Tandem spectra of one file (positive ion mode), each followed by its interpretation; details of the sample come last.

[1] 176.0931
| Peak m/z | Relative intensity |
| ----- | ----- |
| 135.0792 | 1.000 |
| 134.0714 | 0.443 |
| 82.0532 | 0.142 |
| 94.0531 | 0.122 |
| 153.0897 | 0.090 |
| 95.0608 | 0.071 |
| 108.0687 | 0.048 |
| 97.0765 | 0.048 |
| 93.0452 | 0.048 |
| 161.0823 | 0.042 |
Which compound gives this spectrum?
Ion formula C8H10N5+; adduct and structure open. (p = 0.99). tR 12.3 min.
Peak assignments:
  93.0452 C5H5N2+ (C3H5N3 lost)
  94.0531 C5H6N2+•
  95.0608 C5H7N2+ (C3H3N3 lost)
  134.0714 C7H8N3+ (CH2N2 lost)
  135.0792 C7H9N3+•

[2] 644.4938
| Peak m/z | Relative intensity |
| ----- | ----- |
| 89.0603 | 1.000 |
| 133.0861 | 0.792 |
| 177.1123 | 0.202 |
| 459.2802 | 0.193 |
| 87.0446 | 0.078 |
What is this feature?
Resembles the [M+NH4]+ spectrum of Polidocanol (CCCCCCCCCCCCOCCOCCOCCOCCOCCOCCOCCOCCOCCO, m/z 600.4681); the precursor differs by +C2H4O. Likely C32H66O11, observed as [M+NH4]+. The scaffold is a hypothesis. tR 10.7 min.
Peak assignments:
  87.0446 C4H7O2+
  89.0603 C4H9O2+
  133.0861 C6H13O3+
  177.1123 C8H17O4+
  459.2802 C20H43O11+

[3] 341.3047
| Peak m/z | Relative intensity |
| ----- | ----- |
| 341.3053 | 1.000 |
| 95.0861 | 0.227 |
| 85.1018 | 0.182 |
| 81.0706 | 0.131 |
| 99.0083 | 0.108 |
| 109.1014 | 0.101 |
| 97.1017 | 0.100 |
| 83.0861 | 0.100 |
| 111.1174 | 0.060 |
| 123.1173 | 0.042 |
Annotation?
Ion formula C21H41O3+; adduct and structure open. Likely class: Glycerolipids. (p = 1.00). tR 11.5 min.
Peak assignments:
  81.0706 C6H9+
  83.0861 C6H11+
  85.1018 C6H13+
  95.0861 C7H11+
  97.1017 C7H13+
  109.1014 C8H13+
  111.1174 C8H15+
  123.1173 C9H15+
  341.3053 precursor

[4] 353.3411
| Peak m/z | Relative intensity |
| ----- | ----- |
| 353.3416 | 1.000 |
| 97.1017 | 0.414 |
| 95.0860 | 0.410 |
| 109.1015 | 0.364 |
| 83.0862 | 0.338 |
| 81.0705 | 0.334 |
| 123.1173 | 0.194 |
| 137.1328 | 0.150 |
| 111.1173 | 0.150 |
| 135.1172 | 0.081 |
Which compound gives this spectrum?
C23H45O2+; most likely C23H44O2 as [M+H]+. No structure assigned. (p = 0.88). tR 11.6 min.
Peak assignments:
  81.0705 C6H9+
  83.0862 C6H11+
  95.0860 C7H11+
  97.1017 C7H13+
  109.1015 C8H13+
  111.1173 C8H15+
  123.1173 C9H15+
  135.1172 C10H15+
  137.1328 C10H17+
  353.3416 precursor

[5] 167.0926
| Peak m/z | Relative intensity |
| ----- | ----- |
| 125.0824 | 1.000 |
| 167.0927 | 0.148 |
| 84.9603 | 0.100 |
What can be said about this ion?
C7H11N4O+; most likely C7H10N4O as [M+H]+. No structure assigned. Likely class: Organonitrogen compounds. (p = 0.93). tR 11.0 min.
Chance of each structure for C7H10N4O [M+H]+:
  CC(=O)Nc1nc(C)nc(C)n1 (in silico) 6%
  CC(=O)Nc1nnc(C)c(C)n1 (in silico) 5%
  N-[6-(methylamino)pyrimidin-4-yl]acetamide, CNc1cc(NC(C)=O)ncn1 4%
  none of these 85%
Peak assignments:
  125.0824 C5H9N4+ (C2H2O lost)
  167.0927 precursor

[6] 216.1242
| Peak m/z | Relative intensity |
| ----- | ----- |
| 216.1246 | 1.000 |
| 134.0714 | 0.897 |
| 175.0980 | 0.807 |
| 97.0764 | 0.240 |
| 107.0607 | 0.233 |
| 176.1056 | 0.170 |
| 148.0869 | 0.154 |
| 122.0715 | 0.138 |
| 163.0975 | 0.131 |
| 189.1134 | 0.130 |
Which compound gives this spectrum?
Ion formula C11H14N5+; adduct and structure open. (p = 1.00). tR 12.3 min.
Peak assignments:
  97.0764 C5H9N2+
  107.0607 C6H7N2+
  122.0715 C6H8N3+ (C5H6N2 lost)
  134.0714 C7H8N3+ (C4H6N2 lost)
  148.0869 C8H10N3+ (C3H4N2 lost)
  163.0975 C8H11N4+ (C3H3N lost)
  175.0980 C9H11N4+ (C2H3N lost)
  176.1056 C9H12N4+•
  189.1134 C10H13N4+ (HCN lost)
  216.1246 precursor

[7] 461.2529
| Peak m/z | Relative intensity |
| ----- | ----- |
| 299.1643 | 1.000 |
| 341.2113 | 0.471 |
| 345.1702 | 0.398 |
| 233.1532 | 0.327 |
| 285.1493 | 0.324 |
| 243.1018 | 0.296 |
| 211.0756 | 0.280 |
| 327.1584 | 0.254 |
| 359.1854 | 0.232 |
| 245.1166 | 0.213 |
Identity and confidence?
Ion formula C26H37O7+; adduct and structure open. (p = 0.99). tR 10.8 min.
Peak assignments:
  211.0756 C14H11O2+
  243.1018 C15H15O3+
  285.1493 C18H21O3+
  299.1643 C19H23O3+
  341.2113 C22H29O3+
  345.1702 C20H25O5+
  359.1854 C21H27O5+

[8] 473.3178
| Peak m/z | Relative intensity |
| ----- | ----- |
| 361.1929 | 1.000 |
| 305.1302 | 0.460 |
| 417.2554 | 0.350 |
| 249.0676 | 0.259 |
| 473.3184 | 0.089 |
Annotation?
C29H46O3P+; most likely C29H45O3P as [M+H]+. No structure assigned. Likely class: Benzene and substituted derivatives. (p = 0.93). tR 11.7 min.
Chance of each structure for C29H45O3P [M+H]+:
  CC(C)(C)c1ccc(OP(C)(=O)Oc2ccc(C(C)(C)C)cc2C(C)(C)C)c(C(C)(C)C)c1 25%
  bis(2,4-ditert-butylphenyl) methyl phosphite, COP(Oc1ccc(C(C)(C)C)cc1C(C)(C)C)Oc1ccc(C(C)(C)C)cc1C(C)(C)C 14%
  Cc1cc(C(C)(C)C)c(OP(O)Oc2ccc(C(C)(C)C)cc2C(C)(C)C)c(C(C)(C)C)c1 11%
  none of these 50%
Peak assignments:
  249.0676 C13H14O3P+
  361.1929 C21H30O3P+
  417.2554 C25H38O3P+ (C4H8 lost)
  473.3184 precursor

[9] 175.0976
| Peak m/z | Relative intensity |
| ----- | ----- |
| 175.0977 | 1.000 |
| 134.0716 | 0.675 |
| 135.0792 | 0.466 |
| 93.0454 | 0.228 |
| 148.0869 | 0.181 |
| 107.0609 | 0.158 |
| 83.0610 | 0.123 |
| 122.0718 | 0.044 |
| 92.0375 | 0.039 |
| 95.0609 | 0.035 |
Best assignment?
Ion formula C9H11N4+; adduct and structure open. (p = 0.97). tR 11.3 min.
Peak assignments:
  83.0610 C4H7N2+ (C5H4N2 lost)
  93.0454 C5H5N2+ (C4H6N2 lost)
  95.0609 C5H7N2+ (C4H4N2 lost)
  107.0609 C6H7N2+ (C3H4N2 lost)
  122.0718 C6H8N3+ (C3H3N lost)
  134.0716 C7H8N3+ (C2H3N lost)
  135.0792 C7H9N3+•
  148.0869 C8H10N3+ (HCN lost)
  175.0977 precursor

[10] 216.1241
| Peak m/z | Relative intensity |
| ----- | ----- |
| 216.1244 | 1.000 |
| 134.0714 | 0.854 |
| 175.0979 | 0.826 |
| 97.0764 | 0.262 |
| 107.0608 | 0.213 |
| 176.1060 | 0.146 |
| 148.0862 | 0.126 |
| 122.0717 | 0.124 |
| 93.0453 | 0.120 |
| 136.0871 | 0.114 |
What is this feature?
Ion formula C11H14N5+; adduct and structure open. (p = 1.00). tR 11.2 min.
Peak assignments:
  93.0453 C5H5N2+
  97.0764 C5H9N2+
  107.0608 C6H7N2+
  122.0717 C6H8N3+ (C5H6N2 lost)
  134.0714 C7H8N3+ (C4H6N2 lost)
  136.0871 C7H10N3+ (C4H4N2 lost)
  175.0979 C9H11N4+ (C2H3N lost)
  176.1060 C9H12N4+•
  216.1244 precursor

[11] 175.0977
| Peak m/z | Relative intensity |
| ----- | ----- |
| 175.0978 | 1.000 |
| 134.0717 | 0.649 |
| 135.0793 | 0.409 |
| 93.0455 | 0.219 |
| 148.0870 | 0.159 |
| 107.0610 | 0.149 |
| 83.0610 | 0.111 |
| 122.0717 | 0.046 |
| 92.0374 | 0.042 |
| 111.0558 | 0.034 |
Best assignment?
Ion formula C9H11N4+; adduct and structure open. (p = 0.97). tR 12.1 min.
Peak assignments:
  83.0610 C4H7N2+ (C5H4N2 lost)
  93.0455 C5H5N2+ (C4H6N2 lost)
  107.0610 C6H7N2+ (C3H4N2 lost)
  122.0717 C6H8N3+ (C3H3N lost)
  134.0717 C7H8N3+ (C2H3N lost)
  135.0793 C7H9N3+•
  148.0870 C8H10N3+ (HCN lost)
  175.0978 precursor

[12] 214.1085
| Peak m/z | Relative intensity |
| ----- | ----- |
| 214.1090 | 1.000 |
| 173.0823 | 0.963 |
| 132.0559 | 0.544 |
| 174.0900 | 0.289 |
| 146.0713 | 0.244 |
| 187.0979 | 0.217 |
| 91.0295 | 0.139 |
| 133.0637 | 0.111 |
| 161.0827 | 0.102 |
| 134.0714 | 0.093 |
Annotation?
Ion formula C11H12N5+; adduct and structure open. (p = 1.00). tR 11.4 min.
Peak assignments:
  91.0295 C5H3N2+
  132.0559 C7H6N3+ (C4H6N2 lost)
  133.0637 C7H7N3+•
  134.0714 C7H8N3+ (C4H4N2 lost)
  146.0713 C8H8N3+ (C3H4N2 lost)
  161.0827 C8H9N4+ (C3H3N lost)
  173.0823 C9H9N4+ (C2H3N lost)
  174.0900 C9H10N4+•
  187.0979 C10H11N4+ (HCN lost)
  214.1090 precursor

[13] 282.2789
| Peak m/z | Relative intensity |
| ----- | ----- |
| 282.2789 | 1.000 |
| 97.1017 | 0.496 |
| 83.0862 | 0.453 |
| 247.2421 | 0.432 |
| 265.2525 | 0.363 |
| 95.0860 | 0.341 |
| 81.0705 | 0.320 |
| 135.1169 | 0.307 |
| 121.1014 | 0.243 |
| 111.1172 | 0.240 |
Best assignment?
FA 18:1 amide, C18H35NO, [M+H]+ (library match). The chain is known only by its carbons and double bonds. (fatty acid amide). tR 11.1 min.
Peak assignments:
  81.0705 C6H9+
  83.0862 C6H11+
  95.0860 C7H11+
  97.1017 C7H13+
  111.1172 C8H15+
  121.1014 C9H13+
  135.1169 C10H15+
  247.2421 C18H31+ (H2O + NH3 lost)
  265.2525 C18H33O+ (NH3 lost)
  282.2789 precursor

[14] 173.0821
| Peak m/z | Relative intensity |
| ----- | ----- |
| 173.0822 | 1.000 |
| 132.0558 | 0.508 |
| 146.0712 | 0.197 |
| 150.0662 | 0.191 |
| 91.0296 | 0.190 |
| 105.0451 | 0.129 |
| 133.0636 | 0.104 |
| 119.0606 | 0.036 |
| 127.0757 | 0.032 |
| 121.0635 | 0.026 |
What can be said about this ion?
Ion formula C9H9N4+; adduct and structure open. (p = 0.99) Possibly an in-source product of scan 12. tR 11.5 min.
Peak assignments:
  91.0296 C5H3N2+ (C4H6N2 lost)
  105.0451 C6H5N2+ (C3H4N2 lost)
  119.0606 C7H7N2+ (C2H2N2 lost)
  132.0558 C7H6N3+ (C2H3N lost)
  133.0636 C7H7N3+•
  146.0712 C8H8N3+ (HCN lost)
  173.0822 precursor

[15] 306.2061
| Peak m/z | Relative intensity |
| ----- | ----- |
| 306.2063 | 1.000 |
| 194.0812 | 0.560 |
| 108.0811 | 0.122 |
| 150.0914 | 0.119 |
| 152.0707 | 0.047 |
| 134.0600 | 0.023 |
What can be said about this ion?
C18H28NO3+; most likely C18H27NO3 as [M+H]+. No structure assigned. Likely class: Benzene and substituted derivatives. (p = 0.98). tR 10.5 min.
Peak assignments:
  108.0811 C7H10N+
  134.0600 C8H8NO+
  150.0914 C9H12NO+
  152.0707 C8H10NO2+
  194.0812 C10H12NO3+
  306.2063 precursor

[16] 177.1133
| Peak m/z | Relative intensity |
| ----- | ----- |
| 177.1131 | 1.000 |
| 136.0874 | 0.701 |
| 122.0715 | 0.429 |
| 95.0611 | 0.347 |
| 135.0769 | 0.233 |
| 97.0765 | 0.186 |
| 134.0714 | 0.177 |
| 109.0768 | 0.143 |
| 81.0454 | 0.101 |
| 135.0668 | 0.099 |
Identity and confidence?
Ion formula C9H13N4+; adduct and structure open. (p = 1.00). tR 12.0 min.
Peak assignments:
  81.0454 C4H5N2+ (C5H8N2 lost)
  95.0611 C5H7N2+ (C4H6N2 lost)
  97.0765 C5H9N2+ (C4H4N2 lost)
  109.0768 C6H9N2+ (C3H4N2 lost)
  122.0715 C6H8N3+ (C3H5N lost)
  134.0714 C7H8N3+ (C2H5N lost)
  135.0668 C6H7N4+ (C3H6 lost)
  136.0874 C7H10N3+ (C2H3N lost)
  177.1131 precursor

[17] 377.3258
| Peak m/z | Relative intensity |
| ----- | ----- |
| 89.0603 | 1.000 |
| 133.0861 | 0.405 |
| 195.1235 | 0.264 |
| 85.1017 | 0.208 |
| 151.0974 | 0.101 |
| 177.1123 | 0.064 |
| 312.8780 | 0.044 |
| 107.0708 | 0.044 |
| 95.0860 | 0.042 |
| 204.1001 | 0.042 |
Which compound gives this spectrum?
Ion formula C21H45O5+; adduct and structure open. Likely class: Organooxygen compounds. (p = 1.00). tR 11.1 min.
Peak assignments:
  85.1017 C6H13+
  95.0860 C7H11+
  107.0708 C4H11O3+
  151.0974 C6H15O4+
  195.1235 C8H19O5+

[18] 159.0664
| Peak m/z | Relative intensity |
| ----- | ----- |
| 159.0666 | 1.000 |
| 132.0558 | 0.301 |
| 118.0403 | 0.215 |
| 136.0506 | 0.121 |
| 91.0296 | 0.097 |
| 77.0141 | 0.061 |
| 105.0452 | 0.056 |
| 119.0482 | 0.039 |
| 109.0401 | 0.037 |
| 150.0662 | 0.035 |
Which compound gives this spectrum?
Ion formula C8H7N4+; adduct and structure open. (p = 0.94). tR 11.4 min.
Peak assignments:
  77.0141 C4HN2+ (C4H6N2 lost)
  91.0296 C5H3N2+ (C3H4N2 lost)
  105.0452 C6H5N2+ (C2H2N2 lost)
  118.0403 C6H4N3+ (C2H3N lost)
  119.0482 C6H5N3+•
  132.0558 C7H6N3+ (HCN lost)
  159.0666 precursor

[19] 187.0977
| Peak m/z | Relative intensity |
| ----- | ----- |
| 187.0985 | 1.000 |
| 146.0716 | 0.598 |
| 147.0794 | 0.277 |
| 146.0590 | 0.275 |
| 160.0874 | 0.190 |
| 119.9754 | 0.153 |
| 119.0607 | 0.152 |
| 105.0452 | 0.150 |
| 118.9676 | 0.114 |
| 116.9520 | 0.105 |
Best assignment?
Ion formula probably C10H11N4+. (p = 0.79). tR 12.2 min.
Peak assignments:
  105.0452 C6H5N2+ (C4H6N2 lost)
  119.0607 C7H7N2+ (C3H4N2 lost)
  146.0590 C7H6N4+•
  146.0716 C8H8N3+ (C2H3N lost)
  147.0794 C8H9N3+•
  160.0874 C9H10N3+ (HCN lost)
  187.0985 precursor

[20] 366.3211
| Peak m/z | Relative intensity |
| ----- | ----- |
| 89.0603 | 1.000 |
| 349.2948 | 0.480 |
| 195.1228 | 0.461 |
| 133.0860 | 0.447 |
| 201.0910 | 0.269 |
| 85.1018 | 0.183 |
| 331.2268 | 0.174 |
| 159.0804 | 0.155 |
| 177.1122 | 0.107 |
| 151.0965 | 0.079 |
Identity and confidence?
C19H44NO5+; most likely C19H40O5 as [M+NH4]+. No structure assigned. Likely class: Organooxygen compounds. (p = 0.96). tR 10.6 min.
Chance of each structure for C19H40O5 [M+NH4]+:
  2-[2-[2-(2-undecoxyethoxy)ethoxy]ethoxy]ethanol, CCCCCCCCCCCOCCOCCOCCOCCO 49%
  none of these 51%
Peak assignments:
  85.1018 C6H13+
  151.0965 C6H15O4+
  195.1228 C8H19O5+

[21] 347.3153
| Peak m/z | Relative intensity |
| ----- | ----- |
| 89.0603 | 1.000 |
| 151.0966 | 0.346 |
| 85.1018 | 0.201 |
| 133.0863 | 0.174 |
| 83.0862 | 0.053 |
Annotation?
Ion formula C20H43O4+; adduct and structure open. Likely class: Organooxygen compounds. (p = 1.00). tR 11.3 min.
Peak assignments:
  83.0862 C6H11+
  85.1018 C6H13+
  151.0966 C6H15O4+

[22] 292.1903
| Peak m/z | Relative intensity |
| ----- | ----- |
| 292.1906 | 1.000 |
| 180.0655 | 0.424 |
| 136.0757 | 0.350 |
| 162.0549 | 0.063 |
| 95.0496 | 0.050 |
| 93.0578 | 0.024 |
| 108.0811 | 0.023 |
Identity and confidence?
C17H26NO3+; most likely C17H25NO3 as [M+H]+. No structure assigned. Likely class: Benzene and substituted derivatives. (p = 0.97). tR 10.6 min.
Chance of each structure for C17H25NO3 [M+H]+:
  octyl 4-acetamidobenzoate, CCCCCCCCOC(=O)c1ccc(NC(C)=O)cc1 (in silico) 14%
  CCCCCCCCOC(=O)c1ccc(N(C)C=O)cc1 (in silico) 5%
  none of these 81%
Peak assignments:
  95.0496 C6H7O+
  108.0811 C7H10N+
  136.0757 C8H10NO+
  162.0549 C9H8NO2+
  180.0655 C9H10NO3+
  292.1906 precursor

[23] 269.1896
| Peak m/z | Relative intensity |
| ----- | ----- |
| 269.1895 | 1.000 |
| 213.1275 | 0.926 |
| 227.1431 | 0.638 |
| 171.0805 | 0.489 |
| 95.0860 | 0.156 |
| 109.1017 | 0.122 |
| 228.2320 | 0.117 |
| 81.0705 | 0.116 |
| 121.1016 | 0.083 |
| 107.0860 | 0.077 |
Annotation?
Ion formula C19H25O+; adduct and structure open. (p = 0.99). tR 10.8 min.
Chance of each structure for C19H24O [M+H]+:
  CC1CCCC2(C)C1=CC(=O)c1cc(C(C)C)ccc12 10%
  none of these 90%
Peak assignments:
  81.0705 C6H9+
  95.0860 C7H11+
  107.0860 C8H11+
  109.1017 C8H13+
  121.1016 C9H13+
  171.0805 C12H11O+ (C7H14 lost)
  213.1275 C15H17O+ (C4H8 lost)
  227.1431 C16H19O+ (C3H6 lost)
  269.1895 precursor

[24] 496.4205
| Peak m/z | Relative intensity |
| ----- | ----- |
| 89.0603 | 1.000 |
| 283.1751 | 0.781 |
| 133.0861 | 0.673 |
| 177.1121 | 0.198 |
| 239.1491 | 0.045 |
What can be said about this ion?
C26H58NO7+; most likely C26H54O7 as [M+NH4]+. No structure assigned. Likely class: Organooxygen compounds. (p = 0.92). tR 11.2 min.
Chance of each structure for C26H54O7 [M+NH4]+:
  3,6,9,12,15,18-Hexaoxadotriacontan-1-ol, CCCCCCCCCCCCCCOCCOCCOCCOCCOCCOCCO 30%
  CCCCCCCCCCCCC(C)OCCOCCOCCOCCOCCOCCO (in silico) 7%
  none of these 63%
Peak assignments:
  239.1491 C10H23O6+
  283.1751 C12H27O7+

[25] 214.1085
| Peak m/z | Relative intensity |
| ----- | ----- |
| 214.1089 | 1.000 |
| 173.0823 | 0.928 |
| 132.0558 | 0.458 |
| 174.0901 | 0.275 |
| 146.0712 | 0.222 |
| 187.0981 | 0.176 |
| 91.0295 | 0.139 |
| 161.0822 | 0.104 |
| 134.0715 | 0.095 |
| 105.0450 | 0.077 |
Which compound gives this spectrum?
Ion formula C11H12N5+; adduct and structure open. (p = 1.00). tR 11.9 min.
Peak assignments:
  91.0295 C5H3N2+
  105.0450 C6H5N2+
  132.0558 C7H6N3+ (C4H6N2 lost)
  134.0715 C7H8N3+ (C4H4N2 lost)
  146.0712 C8H8N3+ (C3H4N2 lost)
  161.0822 C8H9N4+ (C3H3N lost)
  173.0823 C9H9N4+ (C2H3N lost)
  174.0901 C9H10N4+•
  187.0981 C10H11N4+ (HCN lost)
  214.1089 precursor

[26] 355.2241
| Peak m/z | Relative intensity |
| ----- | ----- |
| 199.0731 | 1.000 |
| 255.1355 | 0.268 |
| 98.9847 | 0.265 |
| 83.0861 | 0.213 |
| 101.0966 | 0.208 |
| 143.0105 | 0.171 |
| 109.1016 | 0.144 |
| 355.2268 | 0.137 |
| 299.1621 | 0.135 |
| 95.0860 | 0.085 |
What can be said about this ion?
C16H36O6P+; most likely C16H35O6P as [M+H]+. No structure assigned. Likely class: Organic phosphoric acids and derivatives. (p = 0.98). tR 10.3 min.
Chance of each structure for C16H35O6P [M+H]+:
  CCCCOCCOP(=O)(OCCCC)OCCOCCCC (in silico) 22%
  none of these 78%
Peak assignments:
  83.0861 C6H11+
  95.0860 C7H11+
  98.9847 H4O4P+
  101.0966 C6H13O+
  109.1016 C8H13+
  143.0105 C2H8O5P+
  199.0731 C6H16O5P+
  299.1621 C12H28O6P+ (C4H8 lost)
  355.2268 precursor

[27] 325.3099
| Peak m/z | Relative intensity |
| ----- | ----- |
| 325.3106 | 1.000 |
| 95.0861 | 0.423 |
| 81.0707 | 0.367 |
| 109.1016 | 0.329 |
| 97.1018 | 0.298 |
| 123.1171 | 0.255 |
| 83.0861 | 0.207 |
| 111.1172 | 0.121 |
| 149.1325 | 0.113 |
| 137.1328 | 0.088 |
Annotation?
C21H41O2+; most likely C21H40O2 as [M+H]+. No structure assigned. (p = 0.73). tR 11.3 min.
Peak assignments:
  81.0707 C6H9+
  83.0861 C6H11+
  95.0861 C7H11+
  97.1018 C7H13+
  109.1016 C8H13+
  111.1172 C8H15+
  123.1171 C9H15+
  137.1328 C10H17+
  149.1325 C11H17+
  325.3106 precursor

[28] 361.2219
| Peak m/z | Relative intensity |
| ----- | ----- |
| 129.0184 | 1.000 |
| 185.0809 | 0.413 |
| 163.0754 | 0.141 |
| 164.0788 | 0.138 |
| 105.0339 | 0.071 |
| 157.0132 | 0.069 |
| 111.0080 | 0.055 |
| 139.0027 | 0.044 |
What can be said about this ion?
Tributyl citrate, CCCCOC(=O)CC(O)(CC(=O)OCCCC)C(=O)OCCCC or a close isomer (C18H32O7, [M+H]+). Likely class: Carboxylic acids and derivatives. (p = 0.99). tR 10.5 min.
Chance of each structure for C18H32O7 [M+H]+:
  Tributyl citrate, CCCCOC(=O)CC(O)(CC(=O)OCCCC)C(=O)OCCCC 39%
  dibutyl 2-(1-butylperoxyethenyl)-2-hydroxybutanedioate, C=C(OOCCCC)C(O)(CC(=O)OCCCC)C(=O)OCCCC 10%
  tris(2-methylpropyl) 2-hydroxypropane-1,2,3-tricarboxylate, CC(C)COC(=O)CC(O)(CC(=O)OCC(C)C)C(=O)OCC(C)C 7%
  none of these 44%
Peak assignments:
  105.0339 C7H5O+
  111.0080 C5H3O3+
  129.0184 C5H5O4+
  157.0132 C6H5O5+
  163.0754 C10H11O2+
  185.0809 C9H13O4+

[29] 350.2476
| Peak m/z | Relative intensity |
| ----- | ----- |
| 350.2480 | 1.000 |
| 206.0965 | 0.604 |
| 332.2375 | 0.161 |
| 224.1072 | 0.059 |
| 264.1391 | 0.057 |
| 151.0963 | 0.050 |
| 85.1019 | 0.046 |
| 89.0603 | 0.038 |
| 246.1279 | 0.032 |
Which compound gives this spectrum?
Ion formula C24H32NO+; adduct and structure open. (p = 0.99). tR 11.2 min.
Peak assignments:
  85.1019 C6H13+
  206.0965 C15H12N+
  224.1072 C15H14NO+
  264.1391 C18H18NO+ (C6H14 lost)
  332.2375 C24H30N+ (H2O lost)
  350.2480 precursor

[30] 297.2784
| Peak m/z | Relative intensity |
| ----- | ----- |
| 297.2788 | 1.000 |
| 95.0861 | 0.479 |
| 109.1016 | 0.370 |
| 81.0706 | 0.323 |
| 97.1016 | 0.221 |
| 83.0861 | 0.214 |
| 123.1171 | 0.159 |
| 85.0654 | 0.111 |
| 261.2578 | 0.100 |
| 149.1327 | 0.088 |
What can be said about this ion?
C19H37O2+; most likely C19H36O2 as [M+H]+. No structure assigned. (p = 0.80). tR 11.0 min.
Peak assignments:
  81.0706 C6H9+
  83.0861 C6H11+
  85.0654 C5H9O+
  95.0861 C7H11+
  97.1016 C7H13+
  109.1016 C8H13+
  123.1171 C9H15+
  149.1327 C11H17+
  261.2578 C19H33+ (2 H2O lost)
  297.2788 precursor

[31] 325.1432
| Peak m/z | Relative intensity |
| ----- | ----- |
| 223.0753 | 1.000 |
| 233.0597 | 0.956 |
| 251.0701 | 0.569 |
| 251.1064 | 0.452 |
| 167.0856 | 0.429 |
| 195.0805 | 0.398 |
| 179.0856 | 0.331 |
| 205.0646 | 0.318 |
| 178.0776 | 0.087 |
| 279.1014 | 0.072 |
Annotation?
C20H21O4+; most likely C20H20O4 as [M+H]+. No structure assigned. (p = 0.97). tR 10.3 min.
Chance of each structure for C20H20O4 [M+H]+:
  diethyl (E)-2,3-diphenylbut-2-enedioate, CCOC(=O)C(=C(C(=O)OCC)c1ccccc1)c1ccccc1 34%
  none of these 66%
Peak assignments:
  167.0856 C13H11+
  179.0856 C14H11+
  195.0805 C14H11O+
  205.0646 C15H9O+
  223.0753 C15H11O2+

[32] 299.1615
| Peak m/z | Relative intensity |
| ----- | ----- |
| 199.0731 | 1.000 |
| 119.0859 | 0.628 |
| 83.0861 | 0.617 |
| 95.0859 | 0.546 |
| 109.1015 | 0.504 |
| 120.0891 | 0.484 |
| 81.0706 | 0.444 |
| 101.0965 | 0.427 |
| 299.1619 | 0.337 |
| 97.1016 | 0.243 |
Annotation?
Ion formula C17H24NaO3+; adduct and structure open. Another ion of the same compound would help confirm this. (p = 0.97). tR 10.4 min.
Peak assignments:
  81.0706 C6H9+
  83.0861 C6H11+
  95.0859 C7H11+
  97.1016 C7H13+
  101.0965 C6H13O+
  109.1015 C8H13+
  119.0859 C9H11+
  199.0731 C11H12NaO2+
  299.1619 precursor

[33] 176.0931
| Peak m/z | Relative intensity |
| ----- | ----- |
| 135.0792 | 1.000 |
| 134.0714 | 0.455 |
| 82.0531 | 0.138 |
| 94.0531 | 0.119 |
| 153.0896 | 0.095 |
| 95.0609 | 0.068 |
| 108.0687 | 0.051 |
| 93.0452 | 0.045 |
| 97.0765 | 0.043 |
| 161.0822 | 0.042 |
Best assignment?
Ion formula C8H10N5+; adduct and structure open. (p = 0.99). tR 11.4 min.
Peak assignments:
  93.0452 C5H5N2+ (C3H5N3 lost)
  94.0531 C5H6N2+•
  95.0609 C5H7N2+ (C3H3N3 lost)
  134.0714 C7H8N3+ (CH2N2 lost)
  135.0792 C7H9N3+•

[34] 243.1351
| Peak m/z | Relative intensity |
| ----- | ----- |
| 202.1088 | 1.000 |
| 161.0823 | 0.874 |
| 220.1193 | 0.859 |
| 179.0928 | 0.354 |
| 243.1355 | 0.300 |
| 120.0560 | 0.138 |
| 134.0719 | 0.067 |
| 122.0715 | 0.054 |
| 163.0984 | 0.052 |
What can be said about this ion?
Ion formula C12H15N6+; adduct and structure open. Another ion of the same compound would help confirm this. (p = 0.97). tR 11.3 min.
Peak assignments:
  120.0560 C6H6N3+
  122.0715 C6H8N3+
  134.0719 C7H8N3+
  161.0823 C8H9N4+ (C4H6N2 lost)
  163.0984 C8H11N4+ (C4H4N2 lost)
  202.1088 C10H12N5+ (C2H3N lost)
  243.1355 precursor

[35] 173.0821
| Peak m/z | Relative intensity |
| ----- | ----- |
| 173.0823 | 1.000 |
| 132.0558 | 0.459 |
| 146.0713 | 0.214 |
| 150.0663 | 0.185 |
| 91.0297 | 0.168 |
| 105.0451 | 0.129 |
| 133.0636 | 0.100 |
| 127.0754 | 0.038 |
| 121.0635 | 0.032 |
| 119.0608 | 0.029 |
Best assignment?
Ion formula C9H9N4+; adduct and structure open. (p = 0.99). tR 11.9 min.
Peak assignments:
  91.0297 C5H3N2+ (C4H6N2 lost)
  105.0451 C6H5N2+ (C3H4N2 lost)
  119.0608 C7H7N2+ (C2H2N2 lost)
  132.0558 C7H6N3+ (C2H3N lost)
  133.0636 C7H7N3+•
  146.0713 C8H8N3+ (HCN lost)
  173.0823 precursor

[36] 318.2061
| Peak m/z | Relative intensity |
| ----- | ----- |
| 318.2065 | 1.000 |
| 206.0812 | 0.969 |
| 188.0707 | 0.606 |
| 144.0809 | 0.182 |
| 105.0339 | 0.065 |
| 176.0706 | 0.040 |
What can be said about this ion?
Ion formula C19H28NO3+; adduct and structure open. (p = 1.00). tR 10.5 min.
Peak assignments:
  105.0339 C7H5O+
  144.0809 C10H10N+
  176.0706 C10H10NO2+
  188.0707 C11H10NO2+
  206.0812 C11H12NO3+
  318.2065 precursor

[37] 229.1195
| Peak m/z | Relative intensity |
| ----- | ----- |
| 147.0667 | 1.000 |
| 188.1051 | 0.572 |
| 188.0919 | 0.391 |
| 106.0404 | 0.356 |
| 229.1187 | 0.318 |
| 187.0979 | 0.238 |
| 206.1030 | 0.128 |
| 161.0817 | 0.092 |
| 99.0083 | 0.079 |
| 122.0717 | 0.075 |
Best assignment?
Ion formula C11H13N6+; adduct and structure open. Another ion of the same compound would help confirm this. (p = 0.96). tR 11.4 min.
Peak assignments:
  106.0404 C5H4N3+
  122.0717 C6H8N3+
  147.0667 C7H7N4+ (C4H6N2 lost)
  187.0979 C10H11N4+ (CH2N2 lost)
  229.1187 precursor

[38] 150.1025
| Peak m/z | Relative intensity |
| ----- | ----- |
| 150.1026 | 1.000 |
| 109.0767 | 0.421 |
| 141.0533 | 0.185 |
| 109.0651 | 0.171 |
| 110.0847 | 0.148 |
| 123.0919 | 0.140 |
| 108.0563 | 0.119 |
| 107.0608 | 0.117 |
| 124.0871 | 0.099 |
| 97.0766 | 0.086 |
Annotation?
Ion formula C8H12N3+; adduct and structure open. (p = 0.99). tR 11.6 min.
Peak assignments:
  97.0766 C5H9N2+ (C3H3N lost)
  107.0608 C6H7N2+ (C2H5N lost)
  108.0563 C5H6N3+ (C3H6 lost)
  109.0767 C6H9N2+ (C2H3N lost)
  123.0919 C7H11N2+ (HCN lost)
  124.0871 C6H10N3+ (C2H2 lost)
  150.1026 precursor

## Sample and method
Species named by the depositors: Lingulodinium
Acquired on: Q Exactive
Method: positive mode
Material: sea spray aerosol (PPL extracted)
Setting: coastal pier, red tide bloom
Dataset: Environmental Metabolomics from Red Tide, Spring 2020 at Scripps Pier (San Diego, Southern California), TOM + SSA
